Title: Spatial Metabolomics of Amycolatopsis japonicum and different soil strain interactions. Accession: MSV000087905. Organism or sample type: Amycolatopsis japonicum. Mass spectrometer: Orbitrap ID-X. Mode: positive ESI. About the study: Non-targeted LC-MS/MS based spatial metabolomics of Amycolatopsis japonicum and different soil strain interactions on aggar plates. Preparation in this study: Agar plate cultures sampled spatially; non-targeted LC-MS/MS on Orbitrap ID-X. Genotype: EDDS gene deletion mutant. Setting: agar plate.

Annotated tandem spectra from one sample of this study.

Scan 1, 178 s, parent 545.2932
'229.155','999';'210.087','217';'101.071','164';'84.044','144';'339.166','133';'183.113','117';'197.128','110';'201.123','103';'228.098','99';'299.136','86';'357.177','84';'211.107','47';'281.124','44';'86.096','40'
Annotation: The ion is C23H41N6O9+. Another ion of the same compound would help confirm this.
Peak formulas, by exact mass: 357.177: C15H25N4O6+ (C8H16N2O3 lost); 339.166: C15H23N4O5+; 299.136: C12H19N4O5+; 281.124: C12H17N4O4+; 229.155: C11H21N2O3+; 228.098: C9H14N3O4+; 211.107: C10H15N2O3+; 210.087: C9H12N3O3+; 201.123: C9H17N2O3+; 197.128: C10H17N2O2+; 183.113: C9H15N2O2+; 101.071: C4H9N2O+; 86.096: C5H12N+; 84.044: C4H6NO+

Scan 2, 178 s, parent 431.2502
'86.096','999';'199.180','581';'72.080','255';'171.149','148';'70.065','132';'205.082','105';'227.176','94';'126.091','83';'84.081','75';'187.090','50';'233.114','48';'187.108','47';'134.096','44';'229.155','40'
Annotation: C19H35N4O7+; most likely C19H34N4O7 as [M+H]+. No structure assigned.
Peak formulas, by exact mass: 233.114: C9H17N2O5+ (C10H18N2O2 lost); 227.176: C12H23N2O2+; 205.082: C7H13N2O5+; 199.180: C11H23N2O+; 187.108: C8H15N2O3+; 171.149: C9H19N2O+; 134.096: C9H12N+; 126.091: C7H12NO+; 86.096: C5H12N+; 84.081: C5H10N+; 72.080: C4H10N+; 70.065: C4H8N+

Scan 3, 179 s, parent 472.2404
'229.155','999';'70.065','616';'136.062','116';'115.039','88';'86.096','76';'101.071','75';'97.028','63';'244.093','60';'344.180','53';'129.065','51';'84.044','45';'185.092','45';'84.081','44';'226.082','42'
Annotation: C20H34N5O8+; most likely C20H33N5O8 as [M+H]+. No structure assigned.
Peak formulas, by exact mass: 344.180: C15H26N3O6+ (C5H8N2O2 lost); 244.093: C9H14N3O5+; 229.155: C11H21N2O3+; 226.082: C9H12N3O4+; 185.092: C8H13N2O3+; 136.062: C5H6N5+; 129.065: C5H9N2O2+; 115.039: C5H7O3+; 101.071: C4H9N2O+; 97.028: C5H5O2+; 86.096: C5H12N+; 84.081: C5H10N+; 84.044: C4H6NO+; 70.065: C4H8N+

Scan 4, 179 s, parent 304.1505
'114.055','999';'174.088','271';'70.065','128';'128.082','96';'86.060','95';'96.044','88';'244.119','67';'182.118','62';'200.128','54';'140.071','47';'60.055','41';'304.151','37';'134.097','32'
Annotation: C12H22N3O6+; most likely C12H21N3O6 as [M+H]+. No structure assigned.
Peak formulas, by exact mass: 304.151: C12H22N3O6+ precursor; 244.119: C11H18NO5+ (CH4N2O lost); 200.128: C10H18NO3+ (C2H4N2O3 lost); 182.118: C10H16NO2+ (C2H6N2O4 lost); 174.088: C6H12N3O3+ (C6H10O3 lost); 140.071: C7H10NO2+ (C5H12N2O4 lost); 128.082: C5H10N3O+ (C7H12O5 lost); 114.055: C5H8NO2+ (C7H14N2O4 lost); 96.044: C5H6NO+; 86.060: C4H8NO+; 70.065: C4H8N+

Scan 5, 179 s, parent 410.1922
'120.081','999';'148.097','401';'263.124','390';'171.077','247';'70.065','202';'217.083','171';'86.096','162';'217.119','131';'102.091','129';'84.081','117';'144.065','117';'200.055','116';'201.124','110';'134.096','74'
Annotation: C19H28N3O7+; most likely C19H27N3O7 as [M+H]+. No structure assigned.
Peak formulas, by exact mass: 263.124: C10H19N2O6+ (C9H9NO lost); 217.083: C8H13N2O5+ (C11H15NO2 lost); 201.124: C9H17N2O3+; 200.055: C8H10NO5+; 171.077: C7H11N2O3+; 148.097: C6H14NO3+; 144.065: C6H10NO3+; 134.096: C9H12N+; 120.081: C8H10N+; 102.091: C5H12NO+; 86.096: C5H12N+; 84.081: C5H10N+; 70.065: C4H8N+

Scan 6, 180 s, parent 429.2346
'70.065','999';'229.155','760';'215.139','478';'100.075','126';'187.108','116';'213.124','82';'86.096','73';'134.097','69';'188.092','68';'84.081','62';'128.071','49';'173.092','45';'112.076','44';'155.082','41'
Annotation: C19H33N4O7+; most likely C19H32N4O7 as [M+H]+. No structure assigned. Likely class: Polypeptides.
Peak formulas, by exact mass: 229.155: C11H21N2O3+; 215.139: C10H19N2O3+; 213.124: C10H17N2O3+; 188.092: C8H14NO4+; 187.108: C8H15N2O3+; 173.092: C7H13N2O3+; 155.082: C7H11N2O2+; 134.097: C9H12N+; 128.071: C6H10NO2+; 112.076: C6H10NO+; 100.075: C5H10NO+; 86.096: C5H12N+; 84.081: C5H10N+; 70.065: C4H8N+

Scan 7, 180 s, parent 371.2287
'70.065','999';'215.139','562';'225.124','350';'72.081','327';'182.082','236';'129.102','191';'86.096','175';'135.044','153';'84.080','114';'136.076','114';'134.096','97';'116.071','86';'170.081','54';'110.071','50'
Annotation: C17H31N4O5+; most likely C17H30N4O5 as [M+H]+. No structure assigned.
Ranked candidates for C17H30N4O5 [M+H]+: CC(C)C(NC(=O)C1CCCN1C(=O)C(NC(=O)CN)C(C)C)C(=O)O (in silico) (21%); other (79%)
Peak formulas, by exact mass: 225.124: C11H17N2O3+ (C6H14N2O2 lost); 215.139: C10H19N2O3+ (C7H12N2O2 lost); 182.082: C9H12NO3+ (C8H19N3O2 lost); 170.081: C8H12NO3+; 136.076: C8H10NO+; 135.044: C8H7O2+; 134.096: C9H12N+; 129.102: C6H13N2O+; 116.071: C5H10NO2+; 110.071: C5H8N3+; 86.096: C5H12N+; 84.080: C5H10N+; 72.081: C4H10N+; 70.065: C4H8N+

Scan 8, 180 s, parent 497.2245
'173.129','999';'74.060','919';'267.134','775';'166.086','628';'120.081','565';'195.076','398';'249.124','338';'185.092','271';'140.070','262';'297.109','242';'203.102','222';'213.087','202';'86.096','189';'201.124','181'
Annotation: C22H33N4O9+; most likely C22H32N4O9 as [M+H]+. No structure assigned.
Ranked candidates for C22H32N4O9 [M+H]+: CC(O)C(NC(=O)C(N)CCC(=O)O)C(=O)NC(C(=O)NC(Cc1ccccc1)C(=O)O)C(C)O (in silico) (11%); CC(O)C(N)C(=O)NC(CCC(=O)O)C(=O)NC(C(=O)NC(Cc1ccccc1)C(=O)O)C(C)O (in silico) (3%); other (86%)
Peak formulas, by exact mass: 297.109: C13H17N2O6+; 267.134: C13H19N2O4+; 213.087: C9H13N2O4+; 203.102: C8H15N2O4+; 201.124: C9H17N2O3+; 195.076: C9H11N2O3+; 185.092: C8H13N2O3+; 173.129: C8H17N2O2+; 166.086: C9H12NO2+; 140.070: C7H10NO2+; 120.081: C8H10N+; 86.096: C5H12N+; 74.060: C3H8NO+

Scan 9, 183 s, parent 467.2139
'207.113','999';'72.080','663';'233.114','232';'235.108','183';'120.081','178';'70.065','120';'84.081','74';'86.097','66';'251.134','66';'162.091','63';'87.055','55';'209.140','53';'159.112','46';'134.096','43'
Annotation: C21H31N4O8+; most likely C21H30N4O8 as [M+H]+. No structure assigned.
Ranked candidates for C21H30N4O8 [M+H]+: CC(C)C(NC(=O)C(Cc1ccccc1)NC(=O)C(N)CO)C(=O)NC(CC(=O)O)C(=O)O (in silico) (10%); other (90%)
Peak formulas, by exact mass: 251.134: C8H19N4O5+; 235.108: C12H15N2O3+; 233.114: C9H17N2O5+; 209.140: C10H17N4O+; 207.113: C11H15N2O2+; 162.091: C10H12NO+; 159.112: C7H15N2O2+; 134.096: C9H12N+; 120.081: C8H10N+; 87.055: C3H7N2O+; 86.097: C5H12N+; 84.081: C5H10N+; 72.080: C4H10N+; 70.065: C4H8N+

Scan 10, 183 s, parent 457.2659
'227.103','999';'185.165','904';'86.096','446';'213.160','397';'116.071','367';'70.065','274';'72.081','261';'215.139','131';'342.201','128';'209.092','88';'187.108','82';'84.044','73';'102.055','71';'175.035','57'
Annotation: C21H37N4O7+; most likely C21H36N4O7 as [M+H]+. No structure assigned.
Ranked candidates for C21H36N4O7 [M+H]+: CC(C)CC(NC(=O)C(N)C(C)C)C(=O)NC(CCC(=O)O)C(=O)N1CCCC1C(=O)O (in silico) (8%); CCC(C)C(NC(=O)C(N)C(C)C)C(=O)NC(CCC(=O)O)C(=O)N1CCCC1C(=O)O (in silico) (5%); other (87%)
Peak formulas, by exact mass: 342.201: C16H28N3O5+ (C5H9NO2 lost); 227.103: C10H15N2O4+; 215.139: C10H19N2O3+; 213.160: C11H21N2O2+; 209.092: C10H13N2O3+; 187.108: C8H15N2O3+; 185.165: C10H21N2O+; 175.035: C5H7N2O5+; 116.071: C5H10NO2+; 102.055: C4H8NO2+; 86.096: C5H12N+; 84.044: C4H6NO+; 72.081: C4H10N+; 70.065: C4H8N+

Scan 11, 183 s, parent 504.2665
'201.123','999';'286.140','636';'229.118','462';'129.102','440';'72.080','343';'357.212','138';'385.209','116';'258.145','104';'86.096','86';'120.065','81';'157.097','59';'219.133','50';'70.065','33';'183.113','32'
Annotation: C21H38N5O9+; most likely C21H37N5O9 as [M+H]+. No structure assigned.
Peak formulas, by exact mass: 385.209: C17H29N4O6+ (C4H9NO3 lost); 286.140: C12H20N3O5+; 258.145: C11H20N3O4+; 229.118: C10H17N2O4+; 219.133: C9H19N2O4+; 201.123: C9H17N2O3+; 157.097: C7H13N2O2+; 129.102: C6H13N2O+; 120.065: C4H10NO3+; 86.096: C5H12N+; 72.080: C4H10N+

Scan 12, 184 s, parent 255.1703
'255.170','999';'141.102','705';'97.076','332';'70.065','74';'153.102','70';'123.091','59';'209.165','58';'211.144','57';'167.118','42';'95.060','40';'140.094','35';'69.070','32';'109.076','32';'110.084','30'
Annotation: Ion formula probably C13H23N2O3+.
Peak formulas, by exact mass: 255.170: C13H23N2O3+ precursor; 211.144: C11H19N2O2+ (C2H4O lost); 209.165: C12H21N2O+ (CH2O2 lost); 167.118: C9H15N2O+ (C4H8O2 lost); 153.102: C8H13N2O+ (C5H10O2 lost); 141.102: C7H13N2O+ (C6H10O2 lost); 123.091: C7H11N2+ (C6H12O3 lost); 109.076: C6H9N2+ (C7H14O3 lost); 97.076: C5H9N2+ (C8H14O3 lost); 95.060: C5H7N2+ (C8H16O3 lost); 70.065: C4H8N+ (C9H15NO3 lost); 69.070: C5H9+ (C8H14N2O3 lost)

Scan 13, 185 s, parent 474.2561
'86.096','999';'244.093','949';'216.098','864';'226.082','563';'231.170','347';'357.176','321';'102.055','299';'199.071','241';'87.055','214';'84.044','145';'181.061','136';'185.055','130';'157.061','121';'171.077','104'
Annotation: C20H36N5O8+; most likely C20H35N5O8 as [M+H]+. No structure assigned.
Ranked candidates for C20H35N5O8 [M+H]+: CC(C)CC(NC(=O)C(CCC(=O)O)NC(=O)C(N)CC(N)=O)C(=O)NC(C(=O)O)C(C)C (in silico) (10%); CCC(C)C(NC(=O)C(CCC(=O)O)NC(=O)C(N)CC(N)=O)C(=O)NC(C(=O)O)C(C)C (in silico) (3%); other (87%)
Peak formulas, by exact mass: 357.176: C15H25N4O6+ (C5H11NO2 lost); 244.093: C9H14N3O5+; 231.170: C11H23N2O3+; 226.082: C9H12N3O4+; 216.098: C8H14N3O4+; 199.071: C8H11N2O4+; 185.055: C7H9N2O4+; 181.061: C8H9N2O3+; 171.077: C7H11N2O3+; 157.061: C6H9N2O3+; 102.055: C4H8NO2+; 87.055: C3H7N2O+; 86.096: C5H12N+; 84.044: C4H6NO+

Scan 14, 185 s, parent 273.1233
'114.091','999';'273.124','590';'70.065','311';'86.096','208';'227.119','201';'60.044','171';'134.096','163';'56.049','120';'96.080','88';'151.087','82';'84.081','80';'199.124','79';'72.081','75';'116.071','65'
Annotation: C15H17N2O3+; most likely C15H16N2O3 as [M+H]+. No structure assigned.
Peak formulas, by exact mass: 273.124: C15H17N2O3+ precursor; 151.087: C8H11N2O+ (C7H6O2 lost); 134.096: C9H12N+ (C6H5NO3 lost); 116.071: C5H10NO2+ (C10H7NO lost); 114.091: C6H12NO+ (C9H5NO2 lost); 96.080: C6H10N+ (C9H7NO3 lost); 86.096: C5H12N+ (C10H5NO3 lost); 84.081: C5H10N+ (C10H7NO3 lost); 72.081: C4H10N+; 70.065: C4H8N+; 60.044: C2H6NO+; 56.049: C3H6N+

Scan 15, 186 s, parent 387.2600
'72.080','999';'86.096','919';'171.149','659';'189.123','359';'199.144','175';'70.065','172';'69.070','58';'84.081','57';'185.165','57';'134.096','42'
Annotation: C18H35N4O5+; most likely C18H34N4O5 as [M+H]+. No structure assigned.
Peak formulas, by exact mass: 199.144: C10H19N2O2+ (C8H16N2O3 lost); 189.123: C8H17N2O3+ (C10H18N2O2 lost); 185.165: C10H21N2O+; 171.149: C9H19N2O+; 134.096: C9H12N+; 86.096: C5H12N+; 84.081: C5H10N+; 72.080: C4H10N+; 70.065: C4H8N+; 69.070: C5H9+

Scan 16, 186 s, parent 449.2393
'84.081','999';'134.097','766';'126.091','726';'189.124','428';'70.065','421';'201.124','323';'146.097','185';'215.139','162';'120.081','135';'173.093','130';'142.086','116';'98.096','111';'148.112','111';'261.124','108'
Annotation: The ion is C22H33N4O6+. Another ion of the same compound would help confirm this.
Peak formulas, by exact mass: 261.124: C14H17N2O3+ (C8H16N2O3 lost); 215.139: C10H19N2O3+; 201.124: C9H17N2O3+; 189.124: C8H17N2O3+; 173.093: C7H13N2O3+; 148.112: C10H14N+; 146.097: C10H12N+; 142.086: C7H12NO2+; 134.097: C9H12N+; 126.091: C7H12NO+; 120.081: C8H10N+; 98.096: C6H12N+; 84.081: C5H10N+; 70.065: C4H8N+

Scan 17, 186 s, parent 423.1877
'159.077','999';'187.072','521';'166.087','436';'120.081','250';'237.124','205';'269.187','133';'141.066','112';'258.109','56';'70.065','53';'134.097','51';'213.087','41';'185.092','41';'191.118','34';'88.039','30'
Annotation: C19H27N4O7+; most likely C19H26N4O7 as [M+H]+. No structure assigned.
Ranked candidates for C19H26N4O7 [M+H]+: CC(NC(=O)C(N)CC(=O)O)C(=O)NC(C)C(=O)NC(Cc1ccccc1)C(=O)O (in silico) (12%); other (88%)
Peak formulas, by exact mass: 237.124: C12H17N2O3+ (C7H10N2O4 lost); 213.087: C9H13N2O4+; 187.072: C7H11N2O4+; 185.092: C8H13N2O3+; 166.087: C9H12NO2+; 159.077: C6H11N2O3+; 141.066: C6H9N2O2+; 134.097: C9H12N+; 120.081: C8H10N+; 70.065: C4H8N+

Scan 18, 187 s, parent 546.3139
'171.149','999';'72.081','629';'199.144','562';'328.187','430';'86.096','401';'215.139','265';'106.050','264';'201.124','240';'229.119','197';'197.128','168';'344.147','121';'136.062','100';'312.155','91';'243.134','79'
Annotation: C24H44N5O9+; most likely C24H43N5O9 as [M+H]+. No structure assigned.
Peak formulas, by exact mass: 344.147: C16H24O8+•; 312.155: C14H22N3O5+; 243.134: C11H19N2O4+; 229.119: C10H17N2O4+; 215.139: C10H19N2O3+; 201.124: C9H17N2O3+; 199.144: C10H19N2O2+; 197.128: C10H17N2O2+; 171.149: C9H19N2O+; 136.062: C5H6N5+; 106.050: C3H8NO3+; 86.096: C5H12N+; 72.081: C4H10N+

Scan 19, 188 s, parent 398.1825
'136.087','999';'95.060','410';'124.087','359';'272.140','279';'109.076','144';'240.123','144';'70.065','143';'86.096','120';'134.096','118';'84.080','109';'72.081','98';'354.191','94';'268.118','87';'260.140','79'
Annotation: The ion is C20H24N5O4+.
Peak formulas, by exact mass: 354.191: C19H24N5O2+ (CO2 lost); 272.140: C17H20O3+•; 268.118: C14H14N5O+ (C6H10O3 lost); 260.140: C14H18N3O2+ (C6H6N2O2 lost); 136.087: C7H10N3+; 134.096: C9H12N+; 124.087: C6H10N3+; 109.076: C6H9N2+; 95.060: C5H7N2+; 86.096: C5H12N+; 84.080: C5H10N+; 72.081: C4H10N+; 70.065: C4H8N+

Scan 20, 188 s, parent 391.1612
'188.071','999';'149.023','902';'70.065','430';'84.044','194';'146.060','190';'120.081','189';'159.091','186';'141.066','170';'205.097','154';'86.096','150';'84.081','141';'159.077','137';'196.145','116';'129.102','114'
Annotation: C18H23N4O6+; most likely C18H22N4O6 as [M+H]+. No structure assigned.
Ranked candidates for C18H22N4O6 [M+H]+: NCC(=O)NC(CCC(=O)O)C(=O)NC(Cc1c[nH]c2ccccc12)C(=O)O (48%); NC(CCC(=O)O)C(=O)NCC(=O)NC(Cc1c[nH]c2ccccc12)C(=O)O (3%); other (49%)
Peak formulas, by exact mass: 205.097: C11H13N2O2+ (C7H10N2O4 lost); 188.071: C11H10NO2+; 159.091: C10H11N2+; 159.077: C6H11N2O3+; 149.023: C8H5O3+; 146.060: C9H8NO+; 141.066: C6H9N2O2+; 129.102: C6H13N2O+; 120.081: C8H10N+; 86.096: C5H12N+; 84.081: C5H10N+; 84.044: C4H6NO+; 70.065: C4H8N+

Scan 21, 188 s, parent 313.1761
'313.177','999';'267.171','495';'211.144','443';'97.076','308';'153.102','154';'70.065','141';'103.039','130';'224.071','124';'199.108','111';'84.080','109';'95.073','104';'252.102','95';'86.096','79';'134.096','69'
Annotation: C15H25N2O5+; most likely C15H24N2O5 as [M+H]+. No structure assigned.
Peak formulas, by exact mass: 313.177: C15H25N2O5+ precursor; 267.171: C14H23N2O3+ (CH2O2 lost); 211.144: C11H19N2O2+ (C4H6O3 lost); 199.108: C9H15N2O3+ (C6H10O2 lost); 153.102: C8H13N2O+ (C7H12O4 lost); 134.096: C9H12N+ (C6H13NO5 lost); 103.039: C4H7O3+; 97.076: C5H9N2+; 86.096: C5H12N+; 84.080: C5H10N+; 70.065: C4H8N+

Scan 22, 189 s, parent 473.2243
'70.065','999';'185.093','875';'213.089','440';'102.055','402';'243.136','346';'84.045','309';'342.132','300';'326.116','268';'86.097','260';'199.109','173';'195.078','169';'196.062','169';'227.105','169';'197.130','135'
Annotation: C20H33N4O9+; most likely C20H32N4O9 as [M+H]+. No structure assigned.
Peak formulas, by exact mass: 342.132: C19H20NO5+ (CH13N3O4 lost); 243.136: C14H17N3O+•; 227.105: C13H13N3O+•; 213.089: C12H11N3O+•; 195.078: C12H9N3+•; 102.055: C4H8NO2+; 86.097: C5H12N+; 84.045: C4H6NO+; 70.065: C4H8N+

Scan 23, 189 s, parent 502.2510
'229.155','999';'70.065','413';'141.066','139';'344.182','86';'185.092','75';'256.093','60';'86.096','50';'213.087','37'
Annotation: C21H36N5O9+; most likely C21H35N5O9 as [M+H]+. No structure assigned.
Peak formulas, by exact mass: 344.182: C15H26N3O6+ (C6H10N2O3 lost); 256.093: C10H14N3O5+; 229.155: C11H21N2O3+; 185.092: C8H13N2O3+; 141.066: C6H9N2O2+; 86.096: C5H12N+; 70.065: C4H8N+

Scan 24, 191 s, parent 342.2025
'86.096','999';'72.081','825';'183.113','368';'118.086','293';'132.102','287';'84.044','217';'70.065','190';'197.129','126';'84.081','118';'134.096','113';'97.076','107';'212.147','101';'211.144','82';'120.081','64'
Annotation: C16H28N3O5+; most likely C16H27N3O5 as [M+H]+. No structure assigned.
Ranked candidates for C16H27N3O5 [M+H]+: CC(C)CC(NC(=O)C(NC(=O)C1CCC(=O)N1)C(C)C)C(=O)O (in silico) (9%); CCC(C)C(NC(=O)C(NC(=O)C1CCC(=O)N1)C(C)C)C(=O)O (in silico) (4%); other (87%)
Peak formulas, by exact mass: 211.144: C11H19N2O2+ (C5H9NO3 lost); 197.129: C10H17N2O2+ (C6H11NO3 lost); 183.113: C9H15N2O2+ (C7H13NO3 lost); 134.096: C9H12N+; 132.102: C6H14NO2+; 120.081: C8H10N+; 118.086: C5H12NO2+; 97.076: C5H9N2+; 86.096: C5H12N+; 84.081: C5H10N+; 84.044: C4H6NO+; 72.081: C4H10N+; 70.065: C4H8N+

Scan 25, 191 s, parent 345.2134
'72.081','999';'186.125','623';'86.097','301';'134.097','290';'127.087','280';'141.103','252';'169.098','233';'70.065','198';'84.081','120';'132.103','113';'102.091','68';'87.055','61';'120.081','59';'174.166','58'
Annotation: C15H29N4O5+; most likely C15H28N4O5 as [M+H]+. No structure assigned.
Ranked candidates for C15H28N4O5 [M+H]+: Asn-Val-Ile, CCC(C)C(NC(=O)C(NC(=O)C(N)CC(N)=O)C(C)C)C(=O)O (11%); Asn-Val-Leu, CC(C)CC(NC(=O)C(NC(=O)C(N)CC(N)=O)C(C)C)C(=O)O (5%); other (84%)
Peak formulas, by exact mass: 134.097: C9H12N+; 132.103: C6H14NO2+; 127.087: C6H11N2O+; 120.081: C8H10N+; 102.091: C5H12NO+; 87.055: C3H7N2O+; 86.097: C5H12N+; 84.081: C5H10N+; 72.081: C4H10N+; 70.065: C4H8N+

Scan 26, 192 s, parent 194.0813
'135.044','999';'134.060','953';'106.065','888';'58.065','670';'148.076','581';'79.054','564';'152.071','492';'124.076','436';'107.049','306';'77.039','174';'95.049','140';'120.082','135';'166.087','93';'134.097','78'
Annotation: The ion is C10H12NO3+.
Ranked candidates for C10H11NO3 [M+H]+: N-acetyldopamine quinone methide, CC(=O)NCC=C1C=CC(=O)C(O)=C1 (7%); Agrocybyne E, CC(=O)OCCCC#CC#CC(N)=O (5%); other (88%)
Peak formulas, by exact mass: 152.071: C8H10NO2+ (C2H2O lost); 148.076: C9H10NO+ (CH2O2 lost); 135.044: C8H7O2+ (C2H5NO lost); 134.060: C8H8NO+ (C2H4O2 lost); 124.076: C7H10NO+ (C3H2O2 lost); 120.082: C8H10N+ (C2H2O3 lost); 107.049: C7H7O+ (C3H5NO2 lost); 106.065: C7H8N+ (C3H4O3 lost); 95.049: C6H7O+ (C4H5NO2 lost); 79.054: C6H7+ (C4H5NO3 lost); 77.039: C6H5+ (C4H7NO3 lost); 58.065: C3H8N+ (C7H4O3 lost)

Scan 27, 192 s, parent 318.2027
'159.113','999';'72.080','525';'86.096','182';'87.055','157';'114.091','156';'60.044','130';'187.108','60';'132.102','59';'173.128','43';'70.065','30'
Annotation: C14H28N3O5+; most likely C14H27N3O5 as [M+H]+. No structure assigned.
Ranked candidates for C14H27N3O5 [M+H]+: Ser-Val-Leu, CC(C)CC(NC(=O)C(NC(=O)C(N)CO)C(C)C)C(=O)O (15%); Ser-Val-Ile, CCC(C)C(NC(=O)C(NC(=O)C(N)CO)C(C)C)C(=O)O (12%); other (73%)
Peak formulas, by exact mass: 187.108: C8H15N2O3+ (C6H13NO2 lost); 173.128: C8H17N2O2+ (C6H11NO3 lost); 159.113: C7H15N2O2+ (C7H13NO3 lost); 132.102: C6H14NO2+ (C8H14N2O3 lost); 114.091: C6H12NO+; 87.055: C3H7N2O+; 86.096: C5H12N+; 72.080: C4H10N+; 60.044: C2H6NO+

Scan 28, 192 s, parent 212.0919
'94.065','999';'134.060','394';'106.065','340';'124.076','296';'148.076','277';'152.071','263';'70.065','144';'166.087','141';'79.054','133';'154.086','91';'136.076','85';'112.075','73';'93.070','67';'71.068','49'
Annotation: C10H14NO4+; most likely C10H13NO4 as [M+H]+. No structure assigned.
Ranked candidates for C10H13NO4 [M+H]+: Cc1c(CCC(=O)O)c[nH]c1C(=O)CO (in silico) (8%); 3-[4-(carboxymethyl)-5-methyl-1H-pyrrol-3-yl]propanoic acid, Cc1[nH]cc(CCC(=O)O)c1CC(=O)O (8%); 3-[4-(2-carboxyethyl)-1H-pyrrol-3-yl]propanoic acid, O=C(O)CCc1c[nH]cc1CCC(=O)O (7%); 3-[5-(2-carboxyethyl)-1H-pyrrol-2-yl]propanoic acid, O=C(O)CCc1ccc(CCC(=O)O)[nH]1 (5%); other (72%)
Peak formulas, by exact mass: 166.087: C9H12NO2+ (CH2O2 lost); 154.086: C8H12NO2+ (C2H2O2 lost); 152.071: C8H10NO2+ (C2H4O2 lost); 148.076: C9H10NO+ (CH2O2 + H2O lost); 136.076: C8H10NO+ (C2H4O3 lost); 134.060: C8H8NO+ (C2H6O3 lost); 124.076: C7H10NO+ (C3H4O3 lost); 112.075: C6H10NO+ (C4H4O3 lost); 106.065: C7H8N+ (C3H6O4 lost); 94.065: C6H8N+ (C4H6O4 lost); 93.070: C7H9+ (C3H5NO4 lost); 79.054: C6H7+ (C4H7NO4 lost); 70.065: C4H8N+ (C6H6O4 lost)

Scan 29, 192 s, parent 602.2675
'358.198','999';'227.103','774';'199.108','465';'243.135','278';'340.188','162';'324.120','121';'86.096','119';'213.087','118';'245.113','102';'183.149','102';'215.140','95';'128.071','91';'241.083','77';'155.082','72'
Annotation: C25H40N5O12+; most likely C25H39N5O12 as [M+H]+. No structure assigned.
Peak formulas, by exact mass: 245.113: C10H17N2O5+; 243.135: C11H19N2O4+; 215.140: C10H19N2O3+; 213.087: C9H13N2O4+; 199.108: C9H15N2O3+; 183.149: C10H19N2O+; 155.082: C7H11N2O2+; 128.071: C6H10NO2+; 86.096: C5H12N+

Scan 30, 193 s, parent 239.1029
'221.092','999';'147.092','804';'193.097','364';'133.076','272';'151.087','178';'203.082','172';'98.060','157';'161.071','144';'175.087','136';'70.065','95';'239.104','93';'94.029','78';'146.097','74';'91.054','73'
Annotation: C11H15N2O4+; most likely C11H14N2O4 as [M+H]+. No structure assigned.
Ranked candidates for C11H14N2O4 [M+H]+: 3-[5-(2-carboxyethyl)-6-methylpyrazin-2-yl]propanoic acid, Cc1nc(CCC(=O)O)cnc1CCC(=O)O (21%); O=C(O)CCCc1cnc(CCC(=O)O)cn1 (in silico) (7%); other (72%)
Peak formulas, by exact mass: 239.104: C11H15N2O4+ precursor; 221.092: C11H13N2O3+ (H2O lost); 203.082: C11H11N2O2+ (2 H2O lost); 193.097: C10H13N2O2+ (CH2O2 lost); 175.087: C10H11N2O+ (CH2O2 + H2O lost); 161.071: C9H9N2O+ (C2H6O3 lost); 151.087: C8H11N2O+ (C3H4O3 lost); 147.092: C9H11N2+ (C2H4O4 lost); 146.097: C10H12N+ (CH3NO4 lost); 133.076: C8H9N2+ (C3H6O4 lost); 98.060: C5H8NO+ (C6H7NO3 lost); 94.029: C5H4NO+ (C6H11NO3 lost); 91.054: C7H7+ (C4H8N2O4 lost); 70.065: C4H8N+ (C7H7NO4 lost)

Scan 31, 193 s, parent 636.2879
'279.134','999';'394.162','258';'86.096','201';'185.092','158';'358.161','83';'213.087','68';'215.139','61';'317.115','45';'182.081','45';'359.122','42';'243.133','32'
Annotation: C29H42N5O11+; most likely C29H41N5O11 as [M+H]+. No structure assigned.
Peak formulas, by exact mass: 394.162: C18H24N3O7+; 358.161: C15H24N3O7+; 279.134: C14H19N2O4+; 215.139: C10H19N2O3+; 213.087: C9H13N2O4+; 185.092: C8H13N2O3+; 182.081: C9H12NO3+; 86.096: C5H12N+

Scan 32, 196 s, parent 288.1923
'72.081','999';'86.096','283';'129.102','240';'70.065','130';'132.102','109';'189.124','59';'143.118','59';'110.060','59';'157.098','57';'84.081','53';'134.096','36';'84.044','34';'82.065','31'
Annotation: C13H26N3O4+; most likely C13H25N3O4 as [M+H]+. No structure assigned. Likely class: Polypeptides.
Ranked candidates for C13H25N3O4 [M+H]+: Val-Gly-Ile, CCC(C)C(NC(=O)CNC(=O)C(N)C(C)C)C(=O)O (36%); Val-Gly-Leu, CC(C)CC(NC(=O)CNC(=O)C(N)C(C)C)C(=O)O (9%); other (55%)
Peak formulas, by exact mass: 189.124: C8H17N2O3+ (C5H9NO lost); 157.098: C7H13N2O2+ (C6H13NO2 lost); 143.118: C7H15N2O+ (C6H11NO3 lost); 132.102: C6H14NO2+ (C7H12N2O2 lost); 129.102: C6H13N2O+ (C7H13NO3 lost); 110.060: C6H8NO+ (C7H18N2O3 lost); 86.096: C5H12N+; 84.081: C5H10N+; 72.081: C4H10N+; 70.065: C4H8N+

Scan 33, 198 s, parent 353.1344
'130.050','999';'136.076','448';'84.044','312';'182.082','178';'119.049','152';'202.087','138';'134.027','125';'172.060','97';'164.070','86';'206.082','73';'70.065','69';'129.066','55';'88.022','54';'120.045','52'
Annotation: C16H21N2O7+; most likely C16H20N2O7 as [M+H]+. No structure assigned.
Ranked candidates for C16H20N2O7 [M+H]+: CC(=O)NC(CCC(=O)NC(Cc1ccc(O)cc1)C(=O)O)C(=O)O (in silico) (21%); other (79%)
Peak formulas, by exact mass: 202.087: C12H12NO2+ (C4H9NO5 lost); 182.082: C9H12NO3+ (C7H9NO4 lost); 172.060: C7H10NO4+ (C9H11NO3 lost); 164.070: C9H10NO2+ (C7H11NO5 lost); 136.076: C8H10NO+; 130.050: C5H8NO3+; 129.066: C5H9N2O2+; 120.045: C7H6NO+; 119.049: C8H7O+; 84.044: C4H6NO+; 70.065: C4H8N+
